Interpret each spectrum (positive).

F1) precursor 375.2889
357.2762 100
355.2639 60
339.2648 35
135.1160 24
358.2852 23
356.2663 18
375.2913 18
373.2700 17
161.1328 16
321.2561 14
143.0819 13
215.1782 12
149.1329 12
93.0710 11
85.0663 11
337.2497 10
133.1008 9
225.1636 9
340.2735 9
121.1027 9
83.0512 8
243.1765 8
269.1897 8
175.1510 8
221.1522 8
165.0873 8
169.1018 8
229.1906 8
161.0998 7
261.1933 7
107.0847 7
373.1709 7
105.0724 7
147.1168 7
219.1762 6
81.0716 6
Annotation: Composition C24H39O3+; not identified further. Class: Steroids and steroid derivatives. Confidence 1.00. Observed at 215 s.
Peak formulas, by exact mass: 107.0847 C8H11+; 133.1008 C10H13+; 135.1160 C10H15+; 147.1168 C11H15+; 149.1329 C11H17+; 161.1328 C12H17+; 215.1782 C16H23+; 221.1522 C14H21O2+; 321.2561 C24H33+ (loss of 3 H2O); 357.2762 C24H37O2+ (loss of H2O); 358.2852 C24H38O2+•; 375.2913 C24H39O3+ (precursor)

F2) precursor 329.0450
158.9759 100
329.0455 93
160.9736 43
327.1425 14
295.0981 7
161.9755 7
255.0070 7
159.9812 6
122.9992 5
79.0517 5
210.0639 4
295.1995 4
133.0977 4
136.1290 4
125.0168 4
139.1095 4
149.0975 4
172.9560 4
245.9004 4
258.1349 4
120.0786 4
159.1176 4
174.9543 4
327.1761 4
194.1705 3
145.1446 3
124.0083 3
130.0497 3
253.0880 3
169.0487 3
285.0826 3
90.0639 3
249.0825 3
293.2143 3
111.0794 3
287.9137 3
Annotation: Likely formula C14H14Cl2N2O3 ([M+H]+, ion C14H15Cl2N2O3+). Class: Benzene and substituted derivatives. Confidence 0.90. Observed at 152 s.
Ranked candidates for C14H14Cl2N2O3 [M+H]+: OCC1COC(Cn2ccnc2)(c2ccc(Cl)cc2Cl)O1 39%; other 61%
Peak formulas, by exact mass: 122.9992 C7H4Cl+; 158.9759 C7H5Cl2+; 160.9736 C4H2ClN2O3+; 255.0070 C11H9Cl2N2O+ (loss of C3H6O2); 329.0455 C14H15Cl2N2O3+ (precursor)

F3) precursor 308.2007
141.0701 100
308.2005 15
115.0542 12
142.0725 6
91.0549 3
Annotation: Composition C21H26NO+; not identified further. Class: Naphthalenes. Confidence 0.98. Observed at 166 s.
Peak formulas, by exact mass: 115.0542 C9H7+; 141.0701 C11H9+; 308.2005 C21H26NO+ (precursor)

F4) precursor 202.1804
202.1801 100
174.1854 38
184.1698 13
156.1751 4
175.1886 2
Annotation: Likely formula C11H23NO2 ([M+H]+, ion C11H24NO2+). Confidence 0.97. Observed at 183 s.
Ranked candidates for C11H23NO2 [M+H]+: CCCCCCCCN(C=O)CCO (in silico) 18%; other 82%
Peak formulas, by exact mass: 156.1751 C10H22N+ (loss of CH2O2); 174.1854 C10H24NO+ (loss of CO); 184.1698 C11H22NO+ (loss of H2O); 202.1801 C11H24NO2+ (precursor)

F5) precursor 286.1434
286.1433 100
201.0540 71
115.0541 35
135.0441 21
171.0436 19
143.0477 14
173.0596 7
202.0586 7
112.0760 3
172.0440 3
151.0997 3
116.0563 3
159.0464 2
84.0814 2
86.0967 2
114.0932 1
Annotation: C17H19NO3, seen as [M+H]+. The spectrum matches Piperine, O=C(C=CC=Cc1ccc2c(c1)OCO2)N1CCCCC1 (MSI level 2). Observed at 215 s.
Peak formulas, by exact mass: 84.0814 C5H10N+ tetrahydropyridinium (piperidine type); 86.0967 C5H12N+ from *N1CCCCC1; 112.0760 C6H10NO+ from *C(=O)N1CCCCC1; 115.0541 C9H7+; 135.0441 C8H7O2+; 171.0436 C11H7O2+; 173.0596 C11H9O2+ from *C=CC=Cc1ccc2c(c1)OCO2; 201.0540 C12H9O3+ from *C(=O)C=CC=Cc1ccc2c(c1)OCO2; 286.1433 C17H20NO3+ (precursor)

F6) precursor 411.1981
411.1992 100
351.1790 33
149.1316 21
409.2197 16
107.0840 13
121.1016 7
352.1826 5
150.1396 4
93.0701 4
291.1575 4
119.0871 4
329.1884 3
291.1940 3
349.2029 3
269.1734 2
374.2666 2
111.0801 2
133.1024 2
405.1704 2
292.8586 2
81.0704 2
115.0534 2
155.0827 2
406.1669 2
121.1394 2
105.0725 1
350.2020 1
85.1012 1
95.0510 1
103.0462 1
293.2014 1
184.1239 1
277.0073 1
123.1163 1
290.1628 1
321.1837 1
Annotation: Likely formula C19H32O8 ([M+Na]+, ion C19H32NaO8+). Class: Carboxylic acids and derivatives. Confidence 0.95. Observed at 207 s.
Peak formulas, by exact mass: 81.0704 C6H9+; 85.1012 C6H13+; 93.0701 C7H9+; 111.0801 C7H11O+; 115.0534 C9H7+; 121.1016 C9H13+; 149.1316 C11H17+; 269.1734 C15H25O4+; 291.1575 C17H23O4+; 291.1940 C18H27O3+; 351.1790 C19H27O6+ (loss of H5NaO2); 411.1992 C19H32NaO8+ (precursor)

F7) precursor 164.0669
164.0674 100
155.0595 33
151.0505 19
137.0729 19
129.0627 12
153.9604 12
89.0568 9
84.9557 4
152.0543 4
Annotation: No annotation. Observed at 162 s.

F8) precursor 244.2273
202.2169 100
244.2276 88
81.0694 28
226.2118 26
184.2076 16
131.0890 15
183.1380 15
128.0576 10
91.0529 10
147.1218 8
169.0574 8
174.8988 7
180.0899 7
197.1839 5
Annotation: Composition C14H30NO2+; not identified further. Confidence 0.92. Observed at 221 s.
Ranked candidates for C14H29NO2 [M+H]+: 3-dehydrotetradecasphinganine, CCCCCCCCCCCC(=O)C(N)CO 8%; N-[(11R)-11-hydroxydodecyl]acetamide, CC(=O)NCCCCCCCCCCC(C)O 4%; N-[(10R)-10-hydroxydodecyl]acetamide, CCC(O)CCCCCCCCCNC(C)=O 3%; other 85%
Peak formulas, by exact mass: 81.0694 C6H9+; 202.2169 C12H28NO+ (loss of C2H2O); 244.2276 C14H30NO2+ (precursor)

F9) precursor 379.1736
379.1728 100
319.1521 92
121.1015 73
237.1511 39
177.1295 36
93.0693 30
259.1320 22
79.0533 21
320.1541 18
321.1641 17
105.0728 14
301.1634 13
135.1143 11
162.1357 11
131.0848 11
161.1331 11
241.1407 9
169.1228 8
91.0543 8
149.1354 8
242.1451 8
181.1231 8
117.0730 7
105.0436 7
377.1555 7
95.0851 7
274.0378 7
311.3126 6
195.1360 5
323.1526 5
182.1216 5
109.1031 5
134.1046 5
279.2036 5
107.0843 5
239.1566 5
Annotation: Likely formula C18H28O7 ([M+Na]+, ion C18H28NaO7+). Class: Carboxylic acids and derivatives. Confidence 0.95. Observed at 182 s.
Peak formulas, by exact mass: 79.0533 C6H7+; 91.0543 C7H7+; 93.0693 C7H9+; 95.0851 C7H11+; 107.0843 C8H11+; 121.1015 C9H13+; 131.0848 C10H11+; 169.1228 C10H17O2+; 195.1360 C10H20NaO2+; 241.1407 C11H22NaO4+; 259.1320 C16H19O3+; 301.1634 C15H25O6+ (loss of C3H3NaO); 379.1728 C18H28NaO7+ (precursor)

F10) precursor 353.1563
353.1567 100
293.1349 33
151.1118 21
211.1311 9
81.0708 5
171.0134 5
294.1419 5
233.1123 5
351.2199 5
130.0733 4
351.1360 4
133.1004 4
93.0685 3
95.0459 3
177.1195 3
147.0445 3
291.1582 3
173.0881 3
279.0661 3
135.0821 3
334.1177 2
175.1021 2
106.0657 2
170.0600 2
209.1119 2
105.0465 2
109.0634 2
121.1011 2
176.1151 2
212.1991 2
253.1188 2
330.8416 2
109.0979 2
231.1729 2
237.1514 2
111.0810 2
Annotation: Composition C16H26NaO7+; not identified further. Confidence 0.91. Observed at 168 s.
Peak formulas, by exact mass: 95.0459 C4H8NaO+; 111.0810 C7H11O+; 121.1011 C9H13+; 133.1004 C10H13+; 147.0445 C9H7O2+; 151.1118 C10H15O+; 293.1349 C14H22NaO5+ (loss of C2H4O2); 353.1567 C16H26NaO7+ (precursor)

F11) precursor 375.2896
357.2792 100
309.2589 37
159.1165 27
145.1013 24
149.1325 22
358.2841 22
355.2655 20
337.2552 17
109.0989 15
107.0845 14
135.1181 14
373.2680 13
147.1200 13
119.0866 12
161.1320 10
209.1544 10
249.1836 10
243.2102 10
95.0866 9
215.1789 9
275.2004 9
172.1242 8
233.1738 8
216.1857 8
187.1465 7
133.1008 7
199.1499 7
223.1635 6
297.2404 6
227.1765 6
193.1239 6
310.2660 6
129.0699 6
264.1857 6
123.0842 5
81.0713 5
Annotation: Composition C24H39O3+; not identified further. Class: Steroids and steroid derivatives. Confidence 1.00. Observed at 210 s.
Peak formulas, by exact mass: 107.0845 C8H11+; 129.0699 C10H9+; 133.1008 C10H13+; 145.1013 C11H13+; 149.1325 C11H17+; 159.1165 C12H15+; 161.1320 C12H17+; 215.1789 C16H23+; 243.2102 C18H27+; 249.1836 C16H25O2+; 275.2004 C18H27O2+; 297.2404 C18H33O3+ (loss of C6H6); 357.2792 C24H37O2+ (loss of H2O)

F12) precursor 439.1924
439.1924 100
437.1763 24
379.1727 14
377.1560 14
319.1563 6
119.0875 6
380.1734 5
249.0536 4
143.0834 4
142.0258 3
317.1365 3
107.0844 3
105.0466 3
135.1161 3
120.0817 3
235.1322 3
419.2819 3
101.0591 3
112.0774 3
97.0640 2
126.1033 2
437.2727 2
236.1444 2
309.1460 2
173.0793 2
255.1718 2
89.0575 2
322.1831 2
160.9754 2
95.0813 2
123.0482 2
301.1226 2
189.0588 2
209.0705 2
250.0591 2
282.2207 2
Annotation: No annotation. Observed at 173 s.

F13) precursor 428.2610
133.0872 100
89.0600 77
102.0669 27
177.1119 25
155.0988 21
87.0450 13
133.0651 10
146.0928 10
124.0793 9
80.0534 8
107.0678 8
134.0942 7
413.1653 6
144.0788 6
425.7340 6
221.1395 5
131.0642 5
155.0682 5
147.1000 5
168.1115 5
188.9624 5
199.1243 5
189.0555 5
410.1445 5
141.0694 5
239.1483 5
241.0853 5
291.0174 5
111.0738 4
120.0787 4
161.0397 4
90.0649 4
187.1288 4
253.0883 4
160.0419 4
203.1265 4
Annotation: Unassigned. Observed at 147 s.

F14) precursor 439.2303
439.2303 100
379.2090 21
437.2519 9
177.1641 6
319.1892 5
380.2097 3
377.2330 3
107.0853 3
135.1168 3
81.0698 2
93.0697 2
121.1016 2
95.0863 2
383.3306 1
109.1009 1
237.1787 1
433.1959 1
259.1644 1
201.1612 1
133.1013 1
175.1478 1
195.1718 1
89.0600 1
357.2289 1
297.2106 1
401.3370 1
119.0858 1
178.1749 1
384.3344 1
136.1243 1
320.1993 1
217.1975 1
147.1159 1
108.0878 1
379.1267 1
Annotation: Likely formula C21H36O8 ([M+Na]+, ion C21H36NaO8+). Class: Carboxylic acids and derivatives. Confidence 0.97. Observed at 230 s.
Peak formulas, by exact mass: 81.0698 C6H9+; 93.0697 C7H9+; 95.0863 C7H11+; 107.0853 C8H11+; 109.1009 C8H13+; 121.1016 C9H13+; 135.1168 C10H15+; 177.1641 C13H21+; 319.1892 C19H27O4+; 379.2090 C19H32NaO6+ (loss of C2H4O2); 439.2303 C21H36NaO8+ (precursor)

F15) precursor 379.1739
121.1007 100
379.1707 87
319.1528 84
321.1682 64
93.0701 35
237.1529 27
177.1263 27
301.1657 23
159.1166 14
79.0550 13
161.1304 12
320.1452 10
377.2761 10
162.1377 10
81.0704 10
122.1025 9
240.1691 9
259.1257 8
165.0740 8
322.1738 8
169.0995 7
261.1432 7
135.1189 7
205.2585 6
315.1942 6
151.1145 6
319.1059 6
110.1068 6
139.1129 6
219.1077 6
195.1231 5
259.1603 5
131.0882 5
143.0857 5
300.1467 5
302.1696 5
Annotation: Likely formula C18H28O7 ([M+Na]+, ion C18H28NaO7+). Class: Carboxylic acids and derivatives. Confidence 0.94. Observed at 183 s.
Peak formulas, by exact mass: 81.0704 C6H9+; 93.0701 C7H9+; 121.1007 C9H13+; 143.0857 C11H11+; 159.1166 C12H15+; 177.1263 C12H17O+; 195.1231 C8H19O5+; 319.1528 C18H23O5+ (loss of H5NaO2); 321.1682 C18H25O5+ (loss of H3NaO2); 379.1707 C18H28NaO7+ (precursor)

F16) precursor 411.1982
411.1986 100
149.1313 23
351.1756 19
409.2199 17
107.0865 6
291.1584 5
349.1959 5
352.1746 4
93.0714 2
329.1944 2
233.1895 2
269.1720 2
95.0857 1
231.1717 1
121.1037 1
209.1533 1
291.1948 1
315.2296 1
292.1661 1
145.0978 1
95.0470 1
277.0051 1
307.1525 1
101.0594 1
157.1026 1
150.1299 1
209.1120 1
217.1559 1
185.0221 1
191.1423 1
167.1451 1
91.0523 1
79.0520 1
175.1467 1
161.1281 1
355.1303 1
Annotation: Likely formula C19H32O8 ([M+Na]+, ion C19H32NaO8+). Class: Carboxylic acids and derivatives. Confidence 0.96. Observed at 206 s.
Peak formulas, by exact mass: 95.0470 C4H8NaO+; 95.0857 C7H11+; 149.1313 C11H17+; 209.1533 C13H21O2+; 231.1717 C14H24NaO+; 233.1895 C16H25O+; 269.1720 C13H26NaO4+; 291.1584 C17H23O4+; 291.1948 C18H27O3+; 307.1525 C17H23O5+; 329.1944 C17H29O6+ (loss of C2H3NaO2); 351.1756 C17H28NaO6+ (loss of C2H4O2); 411.1986 C19H32NaO8+ (precursor)

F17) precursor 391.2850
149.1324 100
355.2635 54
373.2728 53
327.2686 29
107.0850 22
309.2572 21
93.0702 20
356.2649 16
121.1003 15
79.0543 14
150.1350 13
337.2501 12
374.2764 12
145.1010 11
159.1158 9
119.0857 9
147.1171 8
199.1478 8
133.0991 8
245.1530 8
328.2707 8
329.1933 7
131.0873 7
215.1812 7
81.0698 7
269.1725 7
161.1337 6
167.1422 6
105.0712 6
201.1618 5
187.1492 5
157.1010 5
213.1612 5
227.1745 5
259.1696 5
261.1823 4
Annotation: Composition C24H39O4+; not identified further. Class: Steroids and steroid derivatives. Confidence 1.00. Observed at 206 s.
Peak formulas, by exact mass: 79.0543 C6H7+; 81.0698 C6H9+; 93.0702 C7H9+; 107.0850 C8H11+; 119.0857 C9H11+; 121.1003 C9H13+; 145.1010 C11H13+; 147.1171 C11H15+; 149.1324 C11H17+; 157.1010 C12H13+; 159.1158 C12H15+; 167.1422 C11H19O+; 199.1478 C15H19+; 245.1530 C16H21O2+; 259.1696 C17H23O2+; 309.2572 C23H33+ (loss of CH6O4); 327.2686 C23H35O+ (loss of CH2O2 + H2O); 337.2501 C24H33O+ (loss of 3 H2O); 355.2635 C24H35O2+ (loss of 2 H2O); 373.2728 C24H37O3+ (loss of H2O)

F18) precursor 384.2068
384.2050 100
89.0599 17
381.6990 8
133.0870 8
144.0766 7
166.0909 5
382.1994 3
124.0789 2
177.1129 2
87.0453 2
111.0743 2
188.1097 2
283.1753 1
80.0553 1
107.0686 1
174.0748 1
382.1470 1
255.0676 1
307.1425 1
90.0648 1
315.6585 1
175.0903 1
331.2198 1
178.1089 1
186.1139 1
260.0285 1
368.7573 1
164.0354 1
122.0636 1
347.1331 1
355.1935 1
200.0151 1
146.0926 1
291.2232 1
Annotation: No confident match or formula. Observed at 139 s.

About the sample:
Sample origin: Homo sapiens
Mass spectrometer: maXis
Material: feces (swab extract)
Extract: 90% ethanol
Title: AMG 500 09202016
Tags: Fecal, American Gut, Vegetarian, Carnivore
